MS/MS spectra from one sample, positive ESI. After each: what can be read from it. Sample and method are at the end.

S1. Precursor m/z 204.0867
strong (>30%): 60.0453 [C2H6NO+ (loss of C6H8O4)] 96.0449 [C5H6NO+ (loss of C3H8O4)] 114.0551 [C5H8NO2+ (loss of C3H6O3)] 126.0550 [C6H8NO2+ (loss of C2H6O3)] 204.0864 [precursor]
medium (5-30%): 68.0503 [C4H6N+ (loss of C4H8O5)] 84.0450 [C4H6NO+ (loss of C4H8O4)] 85.0291 [C4H5O2+ (loss of C4H9NO3)] 97.0291 [C5H5O2+ (loss of C3H9NO3)] 110.0605 [C6H8NO+ (loss of C2H6O4)] 117.0549 138.0550 [C7H8NO2+ (loss of CH6O3)] 144.0653 [C6H10NO3+ (loss of C2H4O2)] 168.0649
Assignment: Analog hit: Glucosamine | NC1C(O)OC(CO)C(O)C1O | [M+H-H2O]+ | delta +42.0106 | +C2H2O. Ion formula C8H14NO5+. The scaffold is a hypothesis. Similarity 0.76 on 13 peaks. RT 196 s.

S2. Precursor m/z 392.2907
strong (>30%): 100.1126 [C6H14N+] 177.0545 [C10H9O3+] 392.2910 [precursor]
medium (5-30%): 126.1277 [C8H16N+] 145.0289 [C9H5O2+] 149.0240 [C8H5O3+] 150.0270 216.2431 [C12H30N3+ (loss of C10H8O3)] 258.1523
weak (<5%): 117.0340 [C8H5O+] 171.1863 [C10H23N2+] 173.0086
Assignment: C22H38N3O3+; most likely C22H37N3O3 as [M+H]+. No structure assigned. (p = 0.97). RT 101 s.
Structure candidates for C22H37N3O3 [M+H]+, most likely first: 21% COc1cc(C=CC(=O)N(CCCCN(C)C)CCCCN(C)C)ccc1O (in silico); 79% other

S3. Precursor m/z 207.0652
strong (>30%): 91.0548 [C7H7+ (loss of C4H4O4)] 119.0495 [C8H7O+ (loss of C3H4O3)] 147.0439 [C9H7O2+ (loss of C2H4O2)] 175.0389 [C10H7O3+ (loss of CH4O)] 207.0653 [precursor]
medium (5-30%): 69.9445 73.0655 179.0710 [C10H11O3+ (loss of CO)] 192.0418 [C10H8O4+•]
Assignment: Composition C11H11O4+; not identified further. Class: Cinnamic acids and derivatives. (p = 1.00). RT 104 s.

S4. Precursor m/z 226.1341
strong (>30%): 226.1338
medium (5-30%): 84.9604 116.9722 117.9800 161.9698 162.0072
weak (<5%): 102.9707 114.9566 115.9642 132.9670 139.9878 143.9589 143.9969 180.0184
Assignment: Not annotated. RT 176 s.

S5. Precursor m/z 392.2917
strong (>30%): 100.1126 [C6H14N+] 145.0283 [C9H5O2+] 177.0546 [C10H9O3+] 392.2905 [precursor]
medium (5-30%): 91.9635 117.0341 [C8H5O+] 126.1277 [C8H16N+] 149.0237 [C8H5O3+]
Assignment: C22H38N3O3+; most likely C22H37N3O3 as [M+H]+. No structure assigned. (p = 0.98). RT 93 s.
Structure candidates for C22H37N3O3 [M+H]+, most likely first: 21% COc1cc(C=CC(=O)N(CCCCN(C)C)CCCCN(C)C)ccc1O (in silico); 79% other

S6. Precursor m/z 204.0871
strong (>30%): 60.0453 [C2H6NO+ (loss of C6H8O4)]
medium (5-30%): 84.0450 [C4H6NO+ (loss of C4H8O4)] 96.0449 [C5H6NO+ (loss of C3H8O4)] 97.0291 [C5H5O2+ (loss of C3H9NO3)] 114.0551 [C5H8NO2+ (loss of C3H6O3)] 126.0551 [C6H8NO2+ (loss of C2H6O3)] 204.0873 [precursor]
Assignment: Composition C8H14NO5+; not identified further. (p = 0.99). RT 96 s.

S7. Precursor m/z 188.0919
strong (>30%): 84.0452 [C4H6NO+ (loss of C4H8O3)]
medium (5-30%): 61.0294 [C2H5O2+ (loss of C6H9NO2)] 85.0292 [C4H5O2+ (loss of C4H9NO2)] 86.0974 [C5H12N+ (loss of C3H2O4)] 87.0448 [C4H7O2+ (loss of C4H7NO2)] 128.0708 [C6H10NO2+ (loss of C2H4O2)] 188.0918 [precursor]
weak (<5%): 126.0552 [C6H8NO2+ (loss of C2H6O2)]
Assignment: Composition C8H14NO4+; not identified further. (p = 1.00). RT 136 s.

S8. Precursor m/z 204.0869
strong (>30%): 60.0453 [C2H6NO+ (loss of C6H8O4)] 96.0451 [C5H6NO+ (loss of C3H8O4)] 97.0291 [C5H5O2+ (loss of C3H9NO3)] 114.0555 [C5H8NO2+ (loss of C3H6O3)] 126.0550 [C6H8NO2+ (loss of C2H6O3)] 204.0868 [precursor]
medium (5-30%): 68.0503 [C4H6N+ (loss of C4H8O5)] 84.0450 [C4H6NO+ (loss of C4H8O4)] 85.0292 [C4H5O2+ (loss of C4H9NO3)] 110.0603 [C6H8NO+ (loss of C2H6O4)] 138.0551 [C7H8NO2+ (loss of CH6O3)] 144.0658 [C6H10NO3+ (loss of C2H4O2)] 168.0649 186.0764 [C8H12NO4+ (loss of H2O)]
Assignment: Composition C8H14NO5+; not identified further. Class: Organooxygen compounds. (p = 1.00). RT 187 s.

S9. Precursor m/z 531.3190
strong (>30%): 222.1124 [C12H16NO3+] 293.1860 [C16H25N2O3+] 531.3175 [precursor]
medium (5-30%): 123.0442 [C7H7O2+] 165.0548 [C9H9O3+]
weak (<5%): 112.1125 [C7H14N+]
Assignment: Level 2: Kukoamine A | C28H42N4O6 | [M+H]+ | O=C(CCc1ccc(O)c(O)c1)NCCCNCCCCNCCCNC(=O)CCc1ccc(O)c(O)c1 Could also be Kukoamine B (NCCCN(CCCCNCCCNC(=O)CCc1ccc(O)c(O)c1)C(=O)CCc1ccc(O)c(O)c1). (Benzenoids / Phenols). RT 95 s.

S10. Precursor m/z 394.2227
strong (>30%): 135.0804 [C9H11O+] 209.1170 [C12H17O3+ (loss of C9H15NO3)]
medium (5-30%): 98.0966 377.1963 [C21H29O6+ (loss of NH3)]
weak (<5%): 107.0492 [C7H7O+]
Assignment: Composition C21H32NO6+; not identified further. (p = 1.00). RT 157 s.

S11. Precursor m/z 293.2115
strong (>30%): 55.0551 [C4H7+] 83.0863 [C6H11+] 97.1017 [C7H13+ (loss of C11H16O3)] 107.0860 [C8H11+ (loss of C10H18O3)] 125.0965 [C8H13O+ (loss of C10H16O2)] 189.1126 275.2014 [C18H27O2+ (loss of H2O)] 293.2114 [precursor]
medium (5-30%): 67.0551 [C5H7+] 79.0551 [C6H7+] 81.0707 [C6H9+] 85.0292 [C4H5O2+] 91.0548 [C7H7+] 131.0859 [C10H11+ (loss of C8H18O3)]
Assignment: Composition C18H29O3+; not identified further. (p = 1.00). RT 164 s.
Structure candidates, most likely first: 9% 10-OPDA, CCC=CCC1C=CC(=O)C1CCCCCCCC(=O)O as [M+H]+; 4% 8-(3-hydroxy-5-oxo-2-pent-2-enylcyclopentyl)octanoic acid, CCC=CCC1C(O)CC(=O)C1CCCCCCCC(=O)O as [M+H-H2O]+; 87% other

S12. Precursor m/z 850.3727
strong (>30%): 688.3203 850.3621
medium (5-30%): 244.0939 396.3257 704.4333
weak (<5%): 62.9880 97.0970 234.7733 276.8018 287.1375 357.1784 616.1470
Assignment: Unknown. RT 112 s.

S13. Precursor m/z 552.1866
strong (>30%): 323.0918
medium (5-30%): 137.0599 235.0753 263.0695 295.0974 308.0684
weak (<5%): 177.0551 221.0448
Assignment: Not annotated. RT 115 s.

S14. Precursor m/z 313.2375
strong (>30%): 71.0863 [C5H11+] 99.0810 [C6H11O+] 141.1277 [C9H17O+ (loss of C9H16O3)] 192.9110 277.2170 [C18H29O2+ (loss of 2 H2O)] 295.2269 [C18H31O3+ (loss of H2O)]
medium (5-30%): 67.0551 [C5H7+] 81.0706 [C6H9+] 84.9603 169.1221 [C10H17O2+ (loss of C8H16O2)] 210.9214 248.9007 266.9110 313.2371 [precursor]
Assignment: Tentative composition C18H33O4+. (p = 0.72). RT 187 s.
Structure candidates for C18H32O4 [M+H]+, most likely first: 9% CCCCCC(=O)CCCC(=O)CCCCCCCC(=O)O (in silico); 91% other

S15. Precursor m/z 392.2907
strong (>30%): 100.1126 [C6H14N+] 145.0284 [C9H5O2+] 177.0547 [C10H9O3+] 392.2905 [precursor]
medium (5-30%): 126.1281 [C8H16N+] 149.0232 [C8H5O3+] 150.0268
Assignment: C22H38N3O3+; most likely C22H37N3O3 as [M+H]+. No structure assigned. (p = 0.97). RT 108 s.
Structure candidates for C22H37N3O3 [M+H]+, most likely first: 21% COc1cc(C=CC(=O)N(CCCCN(C)C)CCCCN(C)C)ccc1O (in silico); 79% other

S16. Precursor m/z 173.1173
strong (>30%): 67.0551 [C5H7+ (loss of C4H10O3)] 109.1016 [C8H13+ (loss of CH2O2 + H2O)]
medium (5-30%): 55.0551 [C4H7+ (loss of C5H10O3)] 59.0501 [C3H7O+ (loss of C6H10O2)] 81.0705 [C6H9+ (loss of C3H8O3)] 83.0864 [C6H11+ (loss of C3H6O3)] 122.0196 150.0145 173.1173 [precursor]
weak (<5%): 95.0860 [C7H11+ (loss of C2H6O3)] 111.0807 [C7H11O+ (loss of C2H6O2)] 119.0860 [C9H11+ (loss of 3 H2O)] 137.0961 [C9H13O+ (loss of 2 H2O)]
Assignment: Composition C9H17O3+; not identified further. (p = 1.00). RT 180 s.

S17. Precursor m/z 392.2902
strong (>30%): 100.1126 [C6H14N+] 177.0547 [C10H9O3+] 392.2896 [precursor]
medium (5-30%): 126.1280 [C8H16N+] 145.0284 [C9H5O2+] 149.0234 [C8H5O3+] 150.0268 216.2430 [C12H30N3+ (loss of C10H8O3)]
Assignment: C22H38N3O3+; most likely C22H37N3O3 as [M+H]+. No structure assigned. (p = 0.97). RT 117 s.
Structure candidates for C22H37N3O3 [M+H]+, most likely first: 21% COc1cc(C=CC(=O)N(CCCCN(C)C)CCCCN(C)C)ccc1O (in silico); 79% other

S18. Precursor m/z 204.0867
strong (>30%): 60.0452 [C2H6NO+ (loss of C6H8O4)] 96.0448 [C5H6NO+ (loss of C3H8O4)] 97.0290 [C5H5O2+ (loss of C3H9NO3)] 114.0553 [C5H8NO2+ (loss of C3H6O3)] 126.0549 [C6H8NO2+ (loss of C2H6O3)] 204.0867 [precursor]
medium (5-30%): 68.0502 [C4H6N+ (loss of C4H8O5)] 84.0449 [C4H6NO+ (loss of C4H8O4)] 84.9601 85.0290 [C4H5O2+ (loss of C4H9NO3)] 138.0552 [C7H8NO2+ (loss of CH6O3)] 156.0660 [C7H10NO3+ (loss of CH4O2)] 168.0653 [C8H10NO3+ (loss of 2 H2O)]
weak (<5%): 186.0758 [C8H12NO4+ (loss of H2O)]
Assignment: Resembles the [M+H-H2O]+ spectrum of Glucosamine (NC1C(O)OC(CO)C(O)C1O, m/z 162.0761); the precursor differs by +C2H2O. Ion formula C8H14NO5+. The scaffold is a hypothesis. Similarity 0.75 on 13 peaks. RT 169 s.

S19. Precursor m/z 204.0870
strong (>30%): 60.0453 [C2H6NO+ (loss of C6H8O4)] 96.0449 [C5H6NO+ (loss of C3H8O4)] 114.0553 [C5H8NO2+ (loss of C3H6O3)] 204.0869 [precursor]
medium (5-30%): 68.0503 [C4H6N+ (loss of C4H8O5)] 84.0451 [C4H6NO+ (loss of C4H8O4)] 85.0292 [C4H5O2+ (loss of C4H9NO3)] 97.0290 [C5H5O2+ (loss of C3H9NO3)] 110.0606 [C6H8NO+ (loss of C2H6O4)] 126.0552 [C6H8NO2+ (loss of C2H6O3)] 138.0552 [C7H8NO2+ (loss of CH6O3)] 144.0654 [C6H10NO3+ (loss of C2H4O2)] 168.0657 [C8H10NO3+ (loss of 2 H2O)] 186.0756
Assignment: Composition C8H14NO5+; not identified further. Class: Organooxygen compounds. (p = 1.00). RT 204 s.

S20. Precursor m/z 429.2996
strong (>30%): 429.2993 [precursor]
medium (5-30%): 85.0651 [C5H9O+] 107.0860 [C8H11+] 109.1014 [C8H13+] 125.0963 [C8H13O+] 131.0861 [C10H11+] 133.1010 [C10H13+] 139.1115 [C9H15O+] 145.1013 [C11H13+] 159.1169 [C12H15+] 173.1317 303.6770 393.2812 [C27H37O2+ (loss of 2 H2O)] 411.2911 [C27H39O3+ (loss of H2O)]
Assignment: Composition C27H41O4+; not identified further. (p = 0.98). RT 126 s.

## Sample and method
Source: Solanum tuberosum
Acquired on: Orbitrap
Run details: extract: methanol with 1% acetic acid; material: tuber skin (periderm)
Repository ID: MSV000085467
